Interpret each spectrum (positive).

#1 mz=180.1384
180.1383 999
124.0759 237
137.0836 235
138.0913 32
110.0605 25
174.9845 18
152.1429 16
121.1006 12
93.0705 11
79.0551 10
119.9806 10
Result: Composition C11H18NO+; not identified further. Estimated probability 1.00. Observed at 7.9 min.
Fragment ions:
- 79.0551: C6H7+ loss of C5H11NO
- 93.0705: C7H9+ loss of C4H9NO
- 110.0605: C6H8NO+ loss of C5H10
- 121.1006: C9H13+ loss of C2H5NO
- 124.0759: C7H10NO+ loss of C4H8
- 137.0836: C8H11NO+•
- 138.0913: C8H12NO+ loss of C3H6
- 152.1429: C10H18N+ loss of CO
- 180.1383: C11H18NO+ (precursor)

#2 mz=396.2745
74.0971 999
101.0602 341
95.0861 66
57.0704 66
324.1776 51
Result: Composition C22H38NO5+; not identified further. Estimated probability 0.98. Observed at 8.2 min.
Fragment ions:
- 57.0704: C4H9+
- 74.0971: C4H12N+
- 95.0861: C7H11+
- 101.0602: C5H9O2+

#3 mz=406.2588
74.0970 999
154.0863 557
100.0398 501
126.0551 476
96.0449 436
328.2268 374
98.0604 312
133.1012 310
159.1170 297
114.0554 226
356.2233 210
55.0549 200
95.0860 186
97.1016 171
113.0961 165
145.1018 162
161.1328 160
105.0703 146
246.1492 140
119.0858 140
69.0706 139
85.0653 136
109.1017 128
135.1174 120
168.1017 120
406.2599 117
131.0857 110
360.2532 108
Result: Composition C23H36NO5+; not identified further. Estimated probability 0.98. Observed at 7.8 min.
Fragment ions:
- 55.0549: C4H7+
- 69.0706: C5H9+
- 74.0970: C4H12N+
- 85.0653: C5H9O+
- 95.0860: C7H11+
- 96.0449: C5H6NO+
- 97.1016: C7H13+
- 98.0604: C5H8NO+
- 100.0398: C4H6NO2+
- 105.0703: C8H9+
- 109.1017: C8H13+
- 113.0961: C7H13O+
- 114.0554: C5H8NO2+
- 119.0858: C9H11+
- 126.0551: C6H8NO2+
- 131.0857: C10H11+
- 133.1012: C10H13+
- 135.1174: C10H15+
- 145.1018: C11H13+
- 154.0863: C8H12NO2+
- 159.1170: C12H15+
- 161.1328: C12H17+
- 168.1017: C9H14NO2+
- 246.1492: C15H20NO2+ loss of C8H16O3
- 356.2233: C22H30NO3+ loss of CH6O2
- 406.2599: C23H36NO5+ (precursor)

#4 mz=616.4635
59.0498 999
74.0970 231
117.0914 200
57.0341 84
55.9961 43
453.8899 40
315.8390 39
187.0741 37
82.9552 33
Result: Composition C30H66NO11+; not identified further. Likely class: Organooxygen compounds. Estimated probability 0.97. Observed at 8.3 min.
Fragment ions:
- 57.0341: C3H5O+
- 59.0498: C3H7O+
- 117.0914: C6H13O2+

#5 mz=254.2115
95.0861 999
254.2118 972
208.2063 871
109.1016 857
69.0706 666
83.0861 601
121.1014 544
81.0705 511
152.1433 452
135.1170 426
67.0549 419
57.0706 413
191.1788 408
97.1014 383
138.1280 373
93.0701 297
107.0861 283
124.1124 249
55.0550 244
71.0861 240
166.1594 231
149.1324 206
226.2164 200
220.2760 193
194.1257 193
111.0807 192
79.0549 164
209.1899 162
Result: Composition C15H28NO2+; not identified further. Estimated probability 0.99. Observed at 8.2 min.
Fragment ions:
- 55.0550: C4H7+ loss of C11H21NO2
- 57.0706: C4H9+ loss of C11H19NO2
- 67.0549: C5H7+ loss of C10H21NO2
- 69.0706: C5H9+ loss of C10H19NO2
- 71.0861: C5H11+ loss of C10H17NO2
- 79.0549: C6H7+ loss of C9H21NO2
- 81.0705: C6H9+ loss of C9H19NO2
- 83.0861: C6H11+ loss of C9H17NO2
- 93.0701: C7H9+ loss of C8H19NO2
- 95.0861: C7H11+ loss of C8H17NO2
- 97.1014: C7H13+ loss of C8H15NO2
- 107.0861: C8H11+ loss of C7H17NO2
- 109.1016: C8H13+ loss of C7H15NO2
- 111.0807: C7H11O+ loss of C8H17NO
- 121.1014: C9H13+ loss of C6H15NO2
- 124.1124: C8H14N+ loss of C7H14O2
- 135.1170: C10H15+ loss of C5H13NO2
- 138.1280: C9H16N+ loss of C6H12O2
- 149.1324: C11H17+ loss of C4H11NO2
- 152.1433: C10H18N+ loss of C5H10O2
- 166.1594: C11H20N+ loss of C4H8O2
- 208.2063: C14H26N+ loss of CH2O2
- 209.1899: C14H25O+ loss of CH3NO
- 226.2164: C14H28NO+ loss of CO
- 254.2118: C15H28NO2+ (precursor)

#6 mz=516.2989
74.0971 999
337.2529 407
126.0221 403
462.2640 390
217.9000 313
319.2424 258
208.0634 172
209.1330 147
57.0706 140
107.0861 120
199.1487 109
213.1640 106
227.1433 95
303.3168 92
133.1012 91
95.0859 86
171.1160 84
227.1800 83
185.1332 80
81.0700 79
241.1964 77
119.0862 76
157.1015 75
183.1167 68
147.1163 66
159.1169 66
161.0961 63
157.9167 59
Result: [M+H]+ of C26H45NO7S: Taurocholic acid, CC(CCC(=O)NCCS(=O)(=O)O)C1CCC2C3C(O)CC4CC(O)CCC4(C)C3CC(O)C12C, or an isomer much like it. Likely class: Steroids and steroid derivatives. Estimated probability 0.93. Observed at 7.7 min.
Fragment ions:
- 57.0706: C4H9+
- 74.0971: C4H12N+
- 81.0700: C6H9+
- 95.0859: C7H11+
- 107.0861: C8H11+
- 119.0862: C9H11+
- 126.0221: C2H8NO3S+
- 133.1012: C10H13+
- 147.1163: C11H15+
- 157.1015: C12H13+
- 159.1169: C12H15+
- 161.0961: C11H13O+
- 183.1167: C14H15+
- 185.1332: C14H17+
- 199.1487: C15H19+
- 208.0634: C7H14NO4S+
- 209.1330: C16H17+
- 213.1640: C16H21+
- 227.1433: C16H19O+
- 227.1800: C17H23+
- 241.1964: C18H25+
- 319.2424: C24H31+ loss of C2H15NO7S
- 337.2529: C24H33O+ loss of C2H13NO6S
Ranked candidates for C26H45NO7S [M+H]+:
- 44% Taurocholic acid, CC(CCC(=O)NCCS(=O)(=O)O)C1CCC2C3C(O)CC4CC(O)CCC4(C)C3CC(O)C12C
- 17% CC(CCC(=O)NCCS(=O)(=O)O)C1CCC2C3(O)CCC4CC(O)CCC4(C)C3CC(O)C12C
- 4% CC(CCC(=O)NCCS(=O)(=O)O)C1CCC2C3C(O)CC4CC(O)CCC4(C)C3(O)CCC12C
- 35% something else

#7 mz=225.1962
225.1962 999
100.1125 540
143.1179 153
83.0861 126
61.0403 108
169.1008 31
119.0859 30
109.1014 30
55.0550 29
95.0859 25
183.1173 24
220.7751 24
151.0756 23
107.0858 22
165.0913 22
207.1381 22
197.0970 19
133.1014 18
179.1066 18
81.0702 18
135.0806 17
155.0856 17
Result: Best structure, with high confidence: Dicyclohexylurea, O=C(NC1CCCCC1)NC1CCCCC1 (C13H24N2O, [M+H]+). Likely class: Organic carbonic acids and derivatives. Estimated probability 0.93. Observed at 7.9 min.
Fragment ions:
- 55.0550: C4H7+ loss of C9H18N2O
- 83.0861: C6H11+ loss of C7H14N2O
- 95.0859: C7H11+ loss of C6H14N2O
- 100.1125: C6H14N+ loss of C7H11NO
- 107.0858: C8H11+ loss of C5H14N2O
- 109.1014: C8H13+ loss of C5H12N2O
- 119.0859: C9H11+ loss of C4H14N2O
- 143.1179: C7H15N2O+ loss of C6H10
- 225.1962: C13H25N2O+ (precursor)
Ranked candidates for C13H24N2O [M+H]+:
- 93% Dicyclohexylurea, O=C(NC1CCCCC1)NC1CCCCC1
- 7% something else

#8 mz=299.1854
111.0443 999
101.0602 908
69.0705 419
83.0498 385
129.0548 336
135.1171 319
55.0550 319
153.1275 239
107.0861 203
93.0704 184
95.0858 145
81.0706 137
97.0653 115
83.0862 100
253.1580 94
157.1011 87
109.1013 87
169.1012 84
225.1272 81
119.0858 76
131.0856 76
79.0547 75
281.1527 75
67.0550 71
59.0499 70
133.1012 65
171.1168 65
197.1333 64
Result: Composition C16H27O5+; not identified further. Estimated probability 1.00. Observed at 7.9 min.
Fragment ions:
- 55.0550: C4H7+
- 59.0499: C3H7O+
- 67.0550: C5H7+
- 69.0705: C5H9+
- 79.0547: C6H7+
- 81.0706: C6H9+
- 83.0498: C5H7O+
- 83.0862: C6H11+
- 93.0704: C7H9+
- 95.0858: C7H11+
- 97.0653: C6H9O+
- 101.0602: C5H9O2+ loss of C11H18O3
- 107.0861: C8H11+ loss of C8H16O5
- 109.1013: C8H13+ loss of C8H14O5
- 111.0443: C6H7O2+ loss of C10H20O3
- 119.0858: C9H11+ loss of C7H16O5
- 129.0548: C6H9O3+ loss of C10H18O2
- 131.0856: C10H11+ loss of C6H16O5
- 133.1012: C10H13+ loss of C6H14O5
- 135.1171: C10H15+ loss of C6H12O5
- 153.1275: C10H17O+ loss of C6H10O4
- 157.1011: C12H13+ loss of C4H14O5
- 169.1012: C13H13+ loss of C3H14O5
- 171.1168: C13H15+ loss of C3H12O5
- 197.1333: C15H17+ loss of CH10O5

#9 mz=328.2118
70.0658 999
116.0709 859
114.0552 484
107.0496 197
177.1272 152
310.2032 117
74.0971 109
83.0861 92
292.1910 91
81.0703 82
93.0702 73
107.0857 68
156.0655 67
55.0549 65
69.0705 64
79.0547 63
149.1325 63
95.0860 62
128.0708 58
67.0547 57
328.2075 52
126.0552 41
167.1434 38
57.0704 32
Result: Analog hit: 3-hydroxyundecanoyl proline | CCCCCCCCC(O)CC(=O)N1CCCC1C(=O)O | [M+H]+ | delta +27.9949 | +CO. Formula C17H29NO5, [M+H]+. The scaffold is a hypothesis. Observed at 7.8 min.
Fragment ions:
- 55.0549: C4H7+
- 57.0704: C4H9+
- 67.0547: C5H7+
- 69.0705: C5H9+
- 70.0658: C4H8N+
- 79.0547: C6H7+
- 81.0703: C6H9+
- 83.0861: C6H11+
- 93.0702: C7H9+
- 95.0860: C7H11+
- 107.0496: C7H7O+
- 107.0857: C8H11+
- 114.0552: C5H8NO2+
- 116.0709: C5H10NO2+
- 149.1325: C11H17+ loss of C6H13NO5
- 167.1434: C11H19O+ loss of C6H11NO4
- 177.1272: C12H17O+ loss of C5H13NO4

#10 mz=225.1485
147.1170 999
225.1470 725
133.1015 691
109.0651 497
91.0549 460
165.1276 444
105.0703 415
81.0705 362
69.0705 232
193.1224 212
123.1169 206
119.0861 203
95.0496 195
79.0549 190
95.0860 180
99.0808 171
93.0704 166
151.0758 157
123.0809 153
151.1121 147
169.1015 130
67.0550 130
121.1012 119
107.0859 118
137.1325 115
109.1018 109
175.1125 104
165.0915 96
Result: Level 3: C13H20O3 | [M+H]+ | Methyl jasmonate or isomer | CCC=CCC1C(=O)CCC1CC(=O)OC. Belongs to Lipids and lipid-like molecules > Fatty Acyls. Observed at 8.3 min.
Fragment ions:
- 67.0550: C5H7+ loss of C8H14O3
- 69.0705: C5H9+ loss of C8H12O3
- 79.0549: C6H7+ loss of C7H14O3
- 81.0705: C6H9+ loss of C7H12O3
- 91.0549: C7H7+ loss of C6H14O3
- 93.0704: C7H9+ loss of C6H12O3
- 95.0496: C6H7O+ loss of C7H14O2
- 95.0860: C7H11+ loss of C6H10O3
- 105.0703: C8H9+ loss of C5H12O3
- 107.0859: C8H11+ loss of C5H10O3
- 109.0651: C7H9O+ loss of C6H12O2
- 109.1018: C8H13+ loss of C5H8O3
- 119.0861: C9H11+ loss of C4H10O3
- 121.1012: C9H13+ loss of C4H8O3
- 123.0809: C8H11O+ loss of C5H10O2
- 123.1169: C9H15+ loss of C4H6O3
- 133.1015: C10H13+ loss of C3H8O3
- 147.1170: C11H15+ loss of C2H6O3
- 151.0758: C9H11O2+ loss of C4H10O
- 151.1121: C10H15O+ loss of C3H6O2
- 165.1276: C11H17O+ loss of C2H4O2
- 175.1125: C12H15O+ loss of CH6O2
- 193.1224: C12H17O2+ loss of CH4O
- 225.1470: C13H21O3+ (precursor)

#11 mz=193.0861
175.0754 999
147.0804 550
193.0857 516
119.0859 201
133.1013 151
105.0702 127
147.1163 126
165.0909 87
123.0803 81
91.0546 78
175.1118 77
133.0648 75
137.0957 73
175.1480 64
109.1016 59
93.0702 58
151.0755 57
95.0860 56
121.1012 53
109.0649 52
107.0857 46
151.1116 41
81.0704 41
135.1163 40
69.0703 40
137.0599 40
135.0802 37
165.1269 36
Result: C11H13O3+; most likely C11H12O3 as [M+H]+. No structure assigned. Estimated probability 0.81. Observed at 8.0 min.
Fragment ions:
- 69.0703: C5H9+ loss of C6H4O3
- 81.0704: C6H9+ loss of C5H4O3
- 91.0546: C7H7+ loss of C4H6O3
- 93.0702: C7H9+ loss of C4H4O3
- 95.0860: C7H11+ loss of C4H2O3
- 105.0702: C8H9+ loss of C3H4O3
- 107.0857: C8H11+ loss of C3H2O3
- 109.0649: C7H9O+ loss of C4H4O2
- 109.1016: C8H13+ loss of C3O3
- 119.0859: C9H11+ loss of C2H2O3
- 121.1012: C9H13+ loss of C2O3
- 123.0803: C8H11O+ loss of C3H2O2
- 133.0648: C9H9O+ loss of C2H4O2
- 137.0957: C9H13O+ loss of C2O2
- 147.0804: C10H11O+ loss of CH2O2
- 151.0755: C9H11O2+ loss of C2H2O
- 165.0909: C10H13O2+ loss of CO
- 175.0754: C11H11O2+ loss of H2O
- 193.0857: C11H13O3+ (precursor)

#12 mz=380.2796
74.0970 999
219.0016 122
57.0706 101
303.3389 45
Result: Composition C22H38NO4+; not identified further. Estimated probability 0.98. Observed at 8.3 min.
Fragment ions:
- 57.0706: C4H9+
- 74.0970: C4H12N+

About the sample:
Source given for the study: environmental samples
MS platform: Q Exactive HF
Preparation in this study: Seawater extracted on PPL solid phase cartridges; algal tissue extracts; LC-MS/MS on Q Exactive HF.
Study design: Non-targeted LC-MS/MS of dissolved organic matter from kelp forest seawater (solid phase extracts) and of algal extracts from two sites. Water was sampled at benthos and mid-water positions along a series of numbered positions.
Extract: PPL solid phase extraction
Setting: kelp forest site 2
Water position: Benthos
Material: seawater dissolved organic matter
Dataset: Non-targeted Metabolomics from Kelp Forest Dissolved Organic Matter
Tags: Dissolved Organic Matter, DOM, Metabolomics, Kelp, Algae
